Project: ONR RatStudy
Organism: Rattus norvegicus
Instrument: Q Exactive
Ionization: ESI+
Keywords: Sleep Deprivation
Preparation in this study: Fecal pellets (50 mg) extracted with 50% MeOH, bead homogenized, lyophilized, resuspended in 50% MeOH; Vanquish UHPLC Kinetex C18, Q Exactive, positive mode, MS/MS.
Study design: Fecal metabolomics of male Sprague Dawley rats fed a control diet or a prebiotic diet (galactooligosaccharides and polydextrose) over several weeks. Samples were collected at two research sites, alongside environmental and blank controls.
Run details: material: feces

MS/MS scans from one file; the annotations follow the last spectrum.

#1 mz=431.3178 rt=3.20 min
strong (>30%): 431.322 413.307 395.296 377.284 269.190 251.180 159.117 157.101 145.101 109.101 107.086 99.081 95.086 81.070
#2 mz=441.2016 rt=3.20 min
strong (>30%): 177.055 [C10H9O3+ feruloyl acylium]
medium (5-30%): 265.155 [C14H21N2O3+] 178.058 145.029 [C9H5O2+]
weak (<5%): 266.158 248.128 [C14H18NO3+]
#3 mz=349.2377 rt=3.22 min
strong (>30%): 349.238 [C21H33O4+ precursor] 331.227 [C21H31O3+ (loss of H2O)] 331.190 313.216 [C21H29O2+ (loss of 2 H2O)] 285.185 [C19H25O2+ (loss of C2H8O2)] 147.117 [C11H15+] 133.101 [C10H13+] 107.086 [C8H11+] 105.070 [C8H9+] 95.086 [C7H11+]
medium (5-30%): 295.203 121.101 [C9H13+] 119.086 [C9H11+] 81.070 [C6H9+]
#4 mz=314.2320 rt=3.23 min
strong (>30%): 279.195 [C17H27O3+ (loss of H2O + NH3)] 261.185 [C17H25O2+ (loss of 2 H2O + NH3)] 215.180 [C16H23+ (loss of CH9NO4)]
medium (5-30%): 280.199 269.190 262.188 243.174 [C17H23O+ (loss of H9NO3)] 233.190 [C16H25O+ (loss of CH7NO3)] 216.183 179.107 159.117 [C12H15+] 133.101 [C10H13+] 109.101 [C8H13+] 81.070 [C6H9+]
#5 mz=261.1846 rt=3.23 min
strong (>30%): 261.185 [C17H25O2+ precursor] 215.180 [C16H23+ (loss of CH2O2)] 159.117 [C12H15+]
medium (5-30%): 243.174 [C17H23O+ (loss of H2O)] 216.183 193.122 [C12H17O2+ (loss of C5H8)] 179.107 [C11H15O2+ (loss of C6H10)] 151.112 [C10H15O+] 147.117 [C11H15+] 145.101 [C11H13+] 133.101 [C10H13+] 121.101 [C9H13+] 83.086 [C6H11+] 81.070 [C6H9+]
#6 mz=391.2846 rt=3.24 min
strong (>30%): 355.264 [C24H35O2+ (loss of 2 H2O)] 149.024 [C8H5O3+]
medium (5-30%): 373.274 [C24H37O3+ (loss of H2O)] 356.267 199.148 [C15H19+] 161.133 [C12H17+] 159.117 [C12H15+] 147.117 [C11H15+] 145.101 [C11H13+] 107.086 [C8H11+] 105.070 [C8H9+] 104.071 95.086 [C7H11+] 81.070 [C6H9+]
#7 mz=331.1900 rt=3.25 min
strong (>30%): 331.190 [C20H27O4+ precursor] 285.185 [C19H25O2+ (loss of CH2O2)] 267.174 [C19H23O+ (loss of CH2O2 + H2O)] 211.112 [C15H15O+]
medium (5-30%): 313.179 [C20H25O3+ (loss of H2O)] 286.188 268.178 239.180 [C18H23+ (loss of C2H4O4)] 209.133 [C16H17+] 119.086 [C9H11+] 109.101 [C8H13+] 107.086 [C8H11+] 95.086 [C7H11+] 81.070 [C6H9+]
#8 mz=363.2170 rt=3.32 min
strong (>30%): 363.217 [C21H31O5+ precursor] 345.207 [C21H29O4+ (loss of H2O)] 299.200 [C20H27O2+ (loss of CH2O2 + H2O)] 291.197 [C18H27O3+ (loss of C3H4O2)] 149.023 [C8H5O3+] 145.101 [C11H13+] 133.101 [C10H13+] 121.101 [C9H13+] 119.086 [C9H11+] 107.086 [C8H11+] 95.086 [C7H11+] 93.070 [C7H9+] 81.070 [C6H9+] 57.070 [C4H9+]
#9 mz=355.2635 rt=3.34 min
strong (>30%): 355.263 [C24H35O2+ precursor]
medium (5-30%): 227.180 [C17H23+] 213.164 [C16H21+] 199.148 [C15H19+] 159.117 [C12H15+] 147.117 [C11H15+] 145.101 [C11H13+] 133.101 [C10H13+] 121.101 [C9H13+] 119.086 [C9H11+] 107.086 [C8H11+] 105.070 [C8H9+] 95.086 [C7H11+] 81.070 [C6H9+]
#10 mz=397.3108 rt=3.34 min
strong (>30%): 397.310 [C27H41O2+ precursor] 380.303 379.300 [C27H39O+ (loss of H2O)] 253.195 [C19H25+] 252.187 [C19H24+•] 159.117 [C12H15+] 157.101 [C12H13+] 145.101 [C11H13+] 131.070 109.101 [C8H13+] 107.086 [C8H11+] 95.086 [C7H11+] 81.070 [C6H9+] 59.050 [C3H7O+]
#11 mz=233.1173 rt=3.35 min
strong (>30%): 233.117 [C14H17O3+ precursor] 215.107 [C14H15O2+ (loss of H2O)] 189.091 [C12H13O2+ (loss of C2H4O)] 137.060 [C8H9O2+ (loss of C6H8O)]
medium (5-30%): 217.107 216.110 215.179 191.107 [C12H15O2+ (loss of C2H2O)] 177.091 [C11H13O2+ (loss of C3H4O)] 163.075 [C10H11O2+ (loss of C4H6O)] 138.063 109.065 [C7H9O+] 97.065 [C6H9O+] 81.070 [C6H9+]
#12 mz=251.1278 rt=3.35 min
strong (>30%): 233.117 [C14H17O3+ (loss of H2O)] 137.060 [C8H9O2+]
medium (5-30%): 234.121 215.107 [C14H15O2+ (loss of 2 H2O)] 189.091 [C12H13O2+ (loss of C2H6O2)] 138.063 97.065 [C6H9O+]
weak (<5%): 216.111 191.107 [C12H15O2+ (loss of C2H4O2)] 177.091 145.102 127.075 109.065 81.070 [C6H9+]

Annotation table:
1 (431.3178): Unknown.
2 (441.2016): Putatively Diferuloyl putrescine (C24H28N2O6, [M+H]+): COc1cc(C=CC(=O)NCCCCNC(=O)C=Cc2ccc(O)c(OC)c2)ccc1O. Class: Phenols.
3 (349.2377): Ion formula C21H33O4+; adduct and structure open.
4 (314.2320): Ion formula C17H32NO4+; adduct and structure open.
5 (261.1846): Ion formula C17H25O2+; adduct and structure open.
6 (391.2846): Ion formula C24H39O4+; adduct and structure open. Class: Steroids and steroid derivatives.
7 (331.1900): Ion formula C20H27O4+; adduct and structure open.
8 (363.2170): Likely formula C21H30O5 ([M+H]+, ion C21H31O5+).
9 (355.2635): Ion formula C24H35O2+; adduct and structure open. Class: Steroids and steroid derivatives.
10 (397.3108): Ion formula C27H41O2+; adduct and structure open. Class: Steroids and steroid derivatives.
11 (233.1173): Ion formula C14H17O3+; adduct and structure open.
12 (251.1278): Ion formula C14H19O4+; adduct and structure open. Class: Benzopyrans.
